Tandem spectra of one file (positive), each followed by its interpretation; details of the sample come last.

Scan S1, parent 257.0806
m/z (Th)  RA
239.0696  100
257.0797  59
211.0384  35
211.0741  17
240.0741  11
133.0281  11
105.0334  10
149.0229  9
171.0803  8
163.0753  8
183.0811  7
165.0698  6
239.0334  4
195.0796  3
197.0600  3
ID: Likely formula C15H12O4 ([M+H]+, ion C15H13O4+). (p = 0.84). Observed at 10.2 min.
Annotated peaks: 105.0334 C7H5O+; 133.0281 C8H5O2+; 149.0229 C8H5O3+; 165.0698 C13H9+ (loss of C2H4O4); 171.0803 C12H11O+ (loss of C3H2O3); 183.0811 C13H11O+ (loss of C2H2O3); 211.0384 C13H7O3+ (loss of C2H6O); 239.0696 C15H11O3+ (loss of H2O); 257.0797 C15H13O4+ precursor

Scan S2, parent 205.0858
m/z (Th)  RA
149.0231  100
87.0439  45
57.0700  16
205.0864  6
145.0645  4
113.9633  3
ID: The ion is C12H13O3+. (p = 1.00). Observed at 10.0 min.
Annotated peaks: 57.0700 C4H9+; 87.0439 C4H7O2+; 145.0645 C10H9O+ (loss of C2H4O2); 149.0231 C8H5O3+ (loss of C4H8); 205.0864 C12H13O3+ precursor

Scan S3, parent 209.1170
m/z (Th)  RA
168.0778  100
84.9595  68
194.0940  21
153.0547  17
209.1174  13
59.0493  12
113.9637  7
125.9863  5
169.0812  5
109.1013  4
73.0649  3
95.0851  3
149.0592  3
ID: Likely formula C12H16O3 ([M+H]+, ion C12H17O3+). Class: Phenol ethers. (p = 0.99). Observed at 10.4 min.
Annotated peaks: 59.0493 C3H7O+; 153.0547 C8H9O3+ (loss of C4H8); 168.0778 C9H12O3+•; 194.0940 C11H14O3+•; 209.1174 C12H17O3+ precursor
Chance of each structure for C12H16O3 [M+H]+: Elemicin, C=CCc1cc(OC)c(OC)c(OC)c1: 50%; gamma-Asarone, C=CCc1cc(OC)c(OC)cc1OC: 22%; other: 28%

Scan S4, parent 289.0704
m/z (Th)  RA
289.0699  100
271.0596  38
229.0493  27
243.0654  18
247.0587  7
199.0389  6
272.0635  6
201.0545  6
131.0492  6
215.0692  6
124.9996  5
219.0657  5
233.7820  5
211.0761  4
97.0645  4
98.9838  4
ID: Likely formula C15H12O6 ([M+H]+, ion C15H13O6+). (p = 0.95). Observed at 10.1 min.
Annotated peaks: 131.0492 C9H7O+; 199.0389 C12H7O3+ (loss of C3H6O3); 201.0545 C12H9O3+ (loss of C3H4O3); 215.0692 C13H11O3+ (loss of C2H2O3); 219.0657 C12H11O4+ (loss of C3H2O2); 229.0493 C13H9O4+ (loss of C2H4O2); 243.0654 C14H11O4+ (loss of CH2O2); 271.0596 C15H11O5+ (loss of H2O); 289.0699 C15H13O6+ precursor

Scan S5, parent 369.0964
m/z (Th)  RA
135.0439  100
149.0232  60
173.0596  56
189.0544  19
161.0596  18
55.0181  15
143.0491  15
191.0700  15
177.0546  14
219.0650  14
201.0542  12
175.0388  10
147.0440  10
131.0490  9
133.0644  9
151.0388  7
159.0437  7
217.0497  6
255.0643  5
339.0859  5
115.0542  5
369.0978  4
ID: The ion is C20H17O7+. Class: Furanoid lignans. (p = 1.00). Observed at 10.3 min.
Annotated peaks: 55.0181 C3H3O+; 115.0542 C9H7+; 131.0490 C9H7O+; 133.0644 C9H9O+; 135.0439 C8H7O2+; 143.0491 C10H7O+; 147.0440 C9H7O2+; 149.0232 C8H5O3+; 151.0388 C8H7O3+; 159.0437 C10H7O2+; 161.0596 C10H9O2+; 173.0596 C11H9O2+; 175.0388 C10H7O3+; 177.0546 C10H9O3+; 189.0544 C11H9O3+; 191.0700 C11H11O3+; 201.0542 C12H9O3+; 217.0497 C12H9O4+; 219.0650 C12H11O4+; 255.0643 C15H11O4+; 339.0859 C19H15O6+ (loss of CH2O); 369.0978 C20H17O7+ precursor

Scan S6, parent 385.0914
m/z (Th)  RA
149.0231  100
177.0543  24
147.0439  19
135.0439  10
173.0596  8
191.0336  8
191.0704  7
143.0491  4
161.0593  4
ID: Likely formula C20H16O8 ([M+H]+, ion C20H17O8+). (p = 0.91). Observed at 10.0 min.
Annotated peaks: 135.0439 C8H7O2+; 143.0491 C10H7O+; 147.0439 C9H7O2+; 149.0231 C8H5O3+; 173.0596 C11H9O2+; 177.0543 C10H9O3+; 191.0336 C10H7O4+; 191.0704 C11H11O3+

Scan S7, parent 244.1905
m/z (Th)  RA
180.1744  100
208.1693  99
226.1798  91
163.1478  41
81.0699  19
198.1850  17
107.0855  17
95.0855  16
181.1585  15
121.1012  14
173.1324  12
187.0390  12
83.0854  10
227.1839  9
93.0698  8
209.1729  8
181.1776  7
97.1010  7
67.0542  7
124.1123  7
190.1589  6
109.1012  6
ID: Likely formula C13H25NO3 ([M+H]+, ion C13H26NO3+). Class: Fatty Acyls. (p = 0.97). Observed at 10.1 min.
Annotated peaks: 67.0542 C5H7+; 81.0699 C6H9+; 83.0854 C6H11+; 93.0698 C7H9+; 95.0855 C7H11+; 97.1010 C7H13+; 107.0855 C8H11+; 109.1012 C8H13+; 121.1012 C9H13+; 124.1123 C8H14N+; 163.1478 C12H19+ (loss of CH7NO3); 173.1324 C13H17+ (loss of H9NO3); 180.1744 C12H22N+ (loss of CH2O2 + H2O); 181.1585 C12H21O+ (loss of CH5NO2); 190.1589 C13H20N+ (loss of 3 H2O); 198.1850 C12H24NO+ (loss of CH2O2); 208.1693 C13H22NO+ (loss of 2 H2O); 226.1798 C13H24NO2+ (loss of H2O)
Chance of each structure for C13H25NO3 [M+H]+: 13-amino-13-oxotridecanoic acid, NC(=O)CCCCCCCCCCCC(=O)O (in silico): 21%; other: 79%

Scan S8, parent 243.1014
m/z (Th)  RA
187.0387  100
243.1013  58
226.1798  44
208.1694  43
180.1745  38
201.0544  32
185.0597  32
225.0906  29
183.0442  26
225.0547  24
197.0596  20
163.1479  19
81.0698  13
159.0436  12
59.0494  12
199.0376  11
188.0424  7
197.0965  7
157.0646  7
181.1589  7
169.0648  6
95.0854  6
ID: The ion is C15H15O3+. (p = 1.00). Observed at 10.1 min.
Annotated peaks: 59.0494 C3H7O+; 81.0698 C6H9+; 95.0854 C7H11+; 157.0646 C11H9O+ (loss of C4H6O2); 159.0436 C10H7O2+ (loss of C5H8O); 169.0648 C12H9O+ (loss of C3H6O2); 183.0442 C12H7O2+ (loss of C3H8O); 185.0597 C12H9O2+ (loss of C3H6O); 187.0387 C11H7O3+ (loss of C4H8); 197.0596 C13H9O2+ (loss of C2H6O); 197.0965 C14H13O+ (loss of CH2O2); 201.0544 C12H9O3+ (loss of C3H6); 225.0906 C15H13O2+ (loss of H2O); 243.1013 C15H15O3+ precursor
Chance of each structure for C15H14O3 [M+H]+: lapachol, CC(C)=CCC1=C(O)c2ccccc2C(=O)C1=O: 38%; alpha-Lapachone, CC1(C)CCC2=C(O1)C(=O)c1ccccc1C2=O: 6%; other: 56%

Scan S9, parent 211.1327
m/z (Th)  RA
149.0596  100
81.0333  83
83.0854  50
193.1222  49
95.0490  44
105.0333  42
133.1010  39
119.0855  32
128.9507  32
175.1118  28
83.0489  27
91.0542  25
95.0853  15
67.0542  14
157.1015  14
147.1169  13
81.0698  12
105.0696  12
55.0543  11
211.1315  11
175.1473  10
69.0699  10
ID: The ion is C12H19O3+. (p = 1.00). Observed at 10.2 min.
Annotated peaks: 55.0543 C4H7+; 67.0542 C5H7+; 69.0699 C5H9+; 81.0333 C5H5O+; 81.0698 C6H9+; 83.0489 C5H7O+; 83.0854 C6H11+; 91.0542 C7H7+; 95.0490 C6H7O+; 95.0853 C7H11+; 105.0333 C7H5O+; 105.0696 C8H9+; 119.0855 C9H11+ (loss of C3H8O3); 133.1010 C10H13+ (loss of C2H6O3); 147.1169 C11H15+ (loss of CH2O2 + H2O); 149.0596 C9H9O2+ (loss of C3H10O); 157.1015 C12H13+ (loss of 3 H2O); 175.1118 C12H15O+ (loss of 2 H2O); 193.1222 C12H17O2+ (loss of H2O); 211.1315 C12H19O3+ precursor

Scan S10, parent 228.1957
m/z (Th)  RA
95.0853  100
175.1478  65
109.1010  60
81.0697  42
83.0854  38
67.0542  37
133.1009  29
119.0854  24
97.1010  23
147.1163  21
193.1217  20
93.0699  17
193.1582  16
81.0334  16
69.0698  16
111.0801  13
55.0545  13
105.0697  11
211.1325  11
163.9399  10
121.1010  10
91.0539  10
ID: The ion is C13H26NO2+. Class: Fatty Acyls. (p = 1.00). Observed at 10.2 min.
Annotated peaks: 55.0545 C4H7+; 67.0542 C5H7+; 69.0698 C5H9+; 81.0334 C5H5O+; 81.0697 C6H9+; 83.0854 C6H11+; 91.0539 C7H7+; 93.0699 C7H9+; 95.0853 C7H11+; 97.1010 C7H13+; 105.0697 C8H9+; 109.1010 C8H13+; 111.0801 C7H11O+; 119.0854 C9H11+; 121.1010 C9H13+; 133.1009 C10H13+ (loss of C3H13NO2); 147.1163 C11H15+ (loss of C2H11NO2); 175.1478 C13H19+ (loss of 2 H2O + NH3); 193.1582 C13H21O+ (loss of H2O + NH3)

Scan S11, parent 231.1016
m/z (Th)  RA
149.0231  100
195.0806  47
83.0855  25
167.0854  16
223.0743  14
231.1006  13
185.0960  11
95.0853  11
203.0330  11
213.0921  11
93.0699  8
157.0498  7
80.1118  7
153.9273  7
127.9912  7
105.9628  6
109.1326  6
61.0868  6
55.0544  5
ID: The ion is C14H15O3+. (p = 0.98). Observed at 10.2 min.
Annotated peaks: 55.0544 C4H7+; 83.0855 C6H11+; 93.0699 C7H9+; 95.0853 C7H11+; 149.0231 C8H5O3+ (loss of C6H10); 167.0854 C13H11+ (loss of CH2O2 + H2O); 185.0960 C13H13O+ (loss of CH2O2); 195.0806 C14H11O+ (loss of 2 H2O); 231.1006 C14H15O3+ precursor
Chance of each structure for C14H14O3 [M+H]+: spiro[cyclohexane-1,3'-isochromene]-1',4'-dione, O=C1OC2(CCCCC2)C(=O)c2ccccc21: 13%; other: 87%

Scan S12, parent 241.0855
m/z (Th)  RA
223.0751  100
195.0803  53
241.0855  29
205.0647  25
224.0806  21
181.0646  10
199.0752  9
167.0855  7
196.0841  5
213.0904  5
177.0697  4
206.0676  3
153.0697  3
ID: Likely formula C15H12O3 ([M+H]+, ion C15H13O3+). (p = 0.97). Observed at 10.4 min.
Annotated peaks: 167.0855 C13H11+ (loss of C2H2O3); 181.0646 C13H9O+ (loss of C2H4O2); 195.0803 C14H11O+ (loss of CH2O2); 199.0752 C13H11O2+ (loss of C2H2O); 205.0647 C15H9O+ (loss of 2 H2O); 213.0904 C14H13O2+ (loss of CO); 223.0751 C15H11O2+ (loss of H2O); 241.0855 C15H13O3+ precursor
Chance of each structure for C15H12O3 [M+H]+: Xyloidone, CC1(C)C=CC2=C(O1)C(=O)c1ccccc1C2=O: 27%; CC=CC1CC2=C(O1)C(=O)c1ccccc1C2=O: 8%; CC1(C)C=CC2=C(O1)c1ccccc1C(=O)C2=O: 5%; CC12CC3=C(CC1O2)C(=O)c1ccccc1C3=O: 4%; C=C(C)C1(C)OC2=C1C(=O)c1ccccc1C2=O (in silico): 3%; other: 53%

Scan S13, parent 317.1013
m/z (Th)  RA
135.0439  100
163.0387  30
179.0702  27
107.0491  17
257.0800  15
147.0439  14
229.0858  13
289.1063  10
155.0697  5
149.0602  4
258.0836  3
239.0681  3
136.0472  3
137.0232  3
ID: Likely formula C17H16O6 ([M+H]+, ion C17H17O6+). (p = 0.93). Observed at 10.1 min.
Annotated peaks: 107.0491 C7H7O+; 135.0439 C8H7O2+; 147.0439 C9H7O2+; 155.0697 C8H11O3+; 163.0387 C9H7O3+; 179.0702 C10H11O3+; 229.0858 C14H13O3+ (loss of C3H4O3); 257.0800 C15H13O4+ (loss of C2H4O2); 289.1063 C16H17O5+ (loss of CO)
Chance of each structure for C17H16O6 [M+H]+: COc1cc(C2COc3cc(O)ccc3C2=O)cc(OC)c1O: 10%; violanone, COc1ccc(C2COc3cc(O)ccc3C2=O)c(OC)c1O: 9%; COc1cc(C2COc3cc(O)ccc3C2=O)cc(O)c1OC (in silico): 8%; other: 73%

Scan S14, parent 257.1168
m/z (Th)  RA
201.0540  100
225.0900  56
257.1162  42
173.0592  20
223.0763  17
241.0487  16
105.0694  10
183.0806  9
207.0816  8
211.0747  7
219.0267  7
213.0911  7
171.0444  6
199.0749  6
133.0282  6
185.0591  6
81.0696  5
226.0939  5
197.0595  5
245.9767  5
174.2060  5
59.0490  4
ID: Likely formula C16H16O3 ([M+H]+, ion C16H17O3+). (p = 0.95). Observed at 10.4 min.
Annotated peaks: 59.0490 C3H7O+; 81.0696 C6H9+; 105.0694 C8H9+; 133.0282 C8H5O2+; 171.0444 C11H7O2+ (loss of C5H10O); 173.0592 C11H9O2+ (loss of C5H8O); 183.0806 C13H11O+ (loss of C3H6O2); 185.0591 C12H9O2+ (loss of C4H8O); 197.0595 C13H9O2+ (loss of C3H8O); 199.0749 C13H11O2+ (loss of C3H6O); 201.0540 C12H9O3+ (loss of C4H8); 211.0747 C14H11O2+ (loss of C2H6O); 213.0911 C14H13O2+ (loss of C2H4O); 225.0900 C15H13O2+ (loss of CH4O); 257.1162 C16H17O3+ precursor
Chance of each structure for C16H16O3 [M+H]+: 2-methoxy-3-(2-methylbut-3-en-2-yl)naphthalene-1,4-dione, C=CC(C)(C)C1=C(OC)C(=O)c2ccccc2C1=O: 11%; COC1=C(CC=C(C)C)C(=O)c2ccccc2C1=O: 9%; other: 80%

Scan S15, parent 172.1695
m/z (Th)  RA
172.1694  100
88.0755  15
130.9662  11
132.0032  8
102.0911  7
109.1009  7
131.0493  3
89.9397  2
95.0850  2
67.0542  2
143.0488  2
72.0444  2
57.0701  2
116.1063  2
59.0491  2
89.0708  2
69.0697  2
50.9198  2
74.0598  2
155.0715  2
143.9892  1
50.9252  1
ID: Likely formula C10H21NO ([M+H]+, ion C10H22NO+). (p = 0.97). Observed at 10.4 min.
Annotated peaks: 57.0701 C4H9+; 59.0491 C3H7O+; 67.0542 C5H7+; 69.0697 C5H9+; 72.0444 C3H6NO+; 74.0598 C3H8NO+ (loss of C7H14); 88.0755 C4H10NO+ (loss of C6H12); 95.0850 C7H11+ (loss of C3H11NO); 102.0911 C5H12NO+ (loss of C5H10); 109.1009 C8H13+ (loss of C2H9NO); 116.1063 C6H14NO+ (loss of C4H8); 172.1694 C10H22NO+ precursor
Chance of each structure for C10H21NO [M+H]+: Decanamide, CCCCCCCCCC(N)=O: 23%; other: 77%

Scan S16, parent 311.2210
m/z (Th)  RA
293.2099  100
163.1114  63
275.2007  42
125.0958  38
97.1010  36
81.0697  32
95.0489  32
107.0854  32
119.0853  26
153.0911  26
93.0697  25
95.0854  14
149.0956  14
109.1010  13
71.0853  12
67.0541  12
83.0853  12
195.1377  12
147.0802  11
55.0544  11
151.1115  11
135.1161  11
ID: The ion is C18H31O4+. (p = 1.00). Observed at 10.2 min.
Annotated peaks: 55.0544 C4H7+; 67.0541 C5H7+; 71.0853 C5H11+; 81.0697 C6H9+; 83.0853 C6H11+; 93.0697 C7H9+; 95.0489 C6H7O+; 95.0854 C7H11+; 97.1010 C7H13+; 107.0854 C8H11+; 109.1010 C8H13+; 119.0853 C9H11+; 125.0958 C8H13O+; 135.1161 C10H15+; 147.0802 C10H11O+; 149.0956 C10H13O+; 151.1115 C10H15O+; 153.0911 C9H13O2+; 163.1114 C11H15O+; 195.1377 C12H19O2+; 275.2007 C18H27O2+ (loss of 2 H2O); 293.2099 C18H29O3+ (loss of H2O)

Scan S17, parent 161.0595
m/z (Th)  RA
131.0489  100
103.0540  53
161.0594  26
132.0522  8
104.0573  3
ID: The ion is C10H9O2+. (p = 1.00). Observed at 10.3 min.
Annotated peaks: 103.0540 C8H7+ (loss of C2H2O2); 131.0489 C9H7O+ (loss of CH2O); 161.0594 C10H9O2+ precursor

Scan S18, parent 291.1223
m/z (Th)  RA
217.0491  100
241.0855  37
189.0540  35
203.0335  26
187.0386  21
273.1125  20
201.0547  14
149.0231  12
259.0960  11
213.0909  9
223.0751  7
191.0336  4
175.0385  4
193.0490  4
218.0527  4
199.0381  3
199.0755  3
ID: Likely formula C16H18O5 ([M+H]+, ion C16H19O5+). (p = 0.95). Observed at 10.2 min.
Annotated peaks: 149.0231 C8H5O3+; 187.0386 C11H7O3+; 189.0540 C11H9O3+; 201.0547 C12H9O3+ (loss of C4H10O2); 203.0335 C11H7O4+ (loss of C5H12O); 213.0909 C14H13O2+ (loss of C2H6O3); 217.0491 C12H9O4+ (loss of C4H10O); 223.0751 C15H11O2+ (loss of CH8O3); 241.0855 C15H13O3+ (loss of CH6O2); 259.0960 C15H15O4+ (loss of CH4O); 273.1125 C16H17O4+ (loss of H2O)

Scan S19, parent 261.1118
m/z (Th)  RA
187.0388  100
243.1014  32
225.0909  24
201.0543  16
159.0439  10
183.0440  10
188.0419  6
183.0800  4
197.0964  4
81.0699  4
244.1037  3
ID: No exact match. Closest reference: Lapachol, CC(C)=CCC1=C(O)C(=O)c2ccccc2C1=O ([M+H]+ 243.1016), shifted by +18.0106 (+H2O). (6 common, 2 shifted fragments) Ion formula C15H17O4+. Probably water added: a hydrated form, or a less dehydrated ion of the same compound; the site is not known. The formula is firmer than the structure. Observed at 10.2 min.
Annotated peaks: 159.0439 C10H7O2+; 183.0440 C12H7O2+ (loss of C3H10O2); 187.0388 C11H7O3+ (loss of C4H10O); 197.0964 C14H13O+ (loss of CH2O2 + H2O); 201.0543 C12H9O3+ (loss of C3H8O); 225.0909 C15H13O2+ (loss of 2 H2O); 243.1014 C15H15O3+ (loss of H2O)

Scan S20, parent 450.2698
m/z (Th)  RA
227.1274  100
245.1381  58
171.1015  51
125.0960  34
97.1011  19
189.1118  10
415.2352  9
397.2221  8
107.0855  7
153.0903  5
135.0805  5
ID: Best ion formula, uncertain: C21H40NO9+. Observed at 10.2 min.
Annotated peaks: 97.1011 C7H13+; 107.0855 C8H11+; 125.0960 C8H13O+; 135.0805 C9H11O+; 153.0903 C9H13O2+; 171.1015 C9H15O3+; 189.1118 C9H17O4+; 227.1274 C12H19O4+; 245.1381 C12H21O5+; 397.2221 C21H33O7+ (loss of 2 H2O + NH3)

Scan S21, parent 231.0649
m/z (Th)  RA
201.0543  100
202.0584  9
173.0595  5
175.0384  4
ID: Best ion formula, uncertain: C13H11O4+. (p = 0.82). Observed at 10.3 min.
Annotated peaks: 173.0595 C11H9O2+ (loss of C2H2O2); 175.0384 C10H7O3+ (loss of C3H4O); 201.0543 C12H9O3+ (loss of CH2O)
Chance of each structure for C13H10O4 [M+H]+: 4-methoxy-7H-furo[3,2-g]chromene-7-carbaldehyde, COc1c2c(cc3occc13)OC(C=O)C=C2: 5%; OCC#Cc1cc2c(cc1C#CCO)OCO2: 4%; 2-(2,3-dihydrofuran-3-yl)-3-hydroxychromen-4-one, O=c1c(O)c(C2C=COC2)oc2ccccc12: 4%; Cc1cc2oc(CO)cc3cc(=O)cc(o1)c32 (in silico): 3%; other: 84%

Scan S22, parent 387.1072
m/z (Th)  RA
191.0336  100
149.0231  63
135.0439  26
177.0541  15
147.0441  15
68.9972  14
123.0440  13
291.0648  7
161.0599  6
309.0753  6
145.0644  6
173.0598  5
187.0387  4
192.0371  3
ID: The ion is C20H19O8+. (p = 1.00). Observed at 10.1 min.
Annotated peaks: 68.9972 C3HO2+; 123.0440 C7H7O2+; 135.0439 C8H7O2+; 145.0644 C10H9O+; 147.0441 C9H7O2+; 149.0231 C8H5O3+; 161.0599 C10H9O2+; 173.0598 C11H9O2+; 177.0541 C10H9O3+; 191.0336 C10H7O4+; 291.0648 C18H11O4+ (loss of C2H8O4); 309.0753 C18H13O5+ (loss of C2H6O3)

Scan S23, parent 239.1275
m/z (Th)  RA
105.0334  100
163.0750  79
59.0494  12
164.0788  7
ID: Likely formula C13H18O4 ([M+H]+, ion C13H19O4+). Class: Benzene and substituted derivatives. (p = 0.98). Observed at 10.1 min.
Annotated peaks: 59.0494 C3H7O+; 105.0334 C7H5O+; 163.0750 C10H11O2+ (loss of C3H8O2)
Chance of each structure for C13H18O4 [M+H]+: 1-(2-hydroxypropoxy)propan-2-yl benzoate, CC(O)COCC(C)OC(=O)c1ccccc1: 30%; 3-(3-hydroxypropoxy)propyl benzoate, O=C(OCCCOCCCO)c1ccccc1: 12%; 2-(2-hydroxypropoxy)propyl benzoate, CC(O)COC(C)COC(=O)c1ccccc1: 6%; 1-(1-hydroxypropan-2-yloxy)propan-2-yl benzoate, CC(CO)OCC(C)OC(=O)c1ccccc1: 6%; 2-(1-hydroxypropan-2-yloxy)propyl benzoate, CC(CO)OC(C)COC(=O)c1ccccc1: 3%; other: 43%

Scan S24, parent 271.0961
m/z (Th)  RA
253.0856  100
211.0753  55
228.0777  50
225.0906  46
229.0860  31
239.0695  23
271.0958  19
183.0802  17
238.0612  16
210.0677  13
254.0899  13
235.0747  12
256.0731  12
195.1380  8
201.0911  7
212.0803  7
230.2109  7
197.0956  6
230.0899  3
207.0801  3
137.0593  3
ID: The ion is C16H15O4+. (p = 1.00). Observed at 10.4 min.
Annotated peaks: 183.0802 C13H11O+ (loss of C3H4O3); 197.0956 C14H13O+ (loss of C2H2O3); 201.0911 C13H13O2+ (loss of C3H2O2); 210.0677 C14H10O2+•; 211.0753 C14H11O2+ (loss of C2H4O2); 225.0906 C15H13O2+ (loss of CH2O2); 228.0777 C14H12O3+•; 229.0860 C14H13O3+ (loss of C2H2O); 235.0747 C16H11O2+ (loss of 2 H2O); 238.0612 C15H10O3+•; 239.0695 C15H11O3+ (loss of CH4O); 253.0856 C16H13O3+ (loss of H2O); 256.0731 C15H12O4+•; 271.0958 C16H15O4+ precursor

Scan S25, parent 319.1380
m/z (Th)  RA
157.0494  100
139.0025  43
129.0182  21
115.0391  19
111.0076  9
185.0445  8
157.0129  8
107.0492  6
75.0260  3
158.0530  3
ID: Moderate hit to Acetyltriethyl citrate, CCOC(=O)CC(CC(=O)OCC)(OC(C)=O)C(=O)OCC; C14H22O8 as [M+H]+. The formula is firmer than the structure. Compound class: Organic acids and derivatives / Carboxylic acids and derivatives. Observed at 10.4 min.
Annotated peaks: 115.0391 C5H7O3+; 129.0182 C5H5O4+; 157.0129 C6H5O5+; 157.0494 C7H9O4+; 185.0445 C8H9O5+

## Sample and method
Listed for the study as a whole: Aspergillaceae sp., Meruliaceae sp.
Instrument: Q Exactive Plus
Material: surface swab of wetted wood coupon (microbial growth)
Method: reverse phase LC-MS/MS, Q Exactive Plus
Extract: ethanol swab extract
Study: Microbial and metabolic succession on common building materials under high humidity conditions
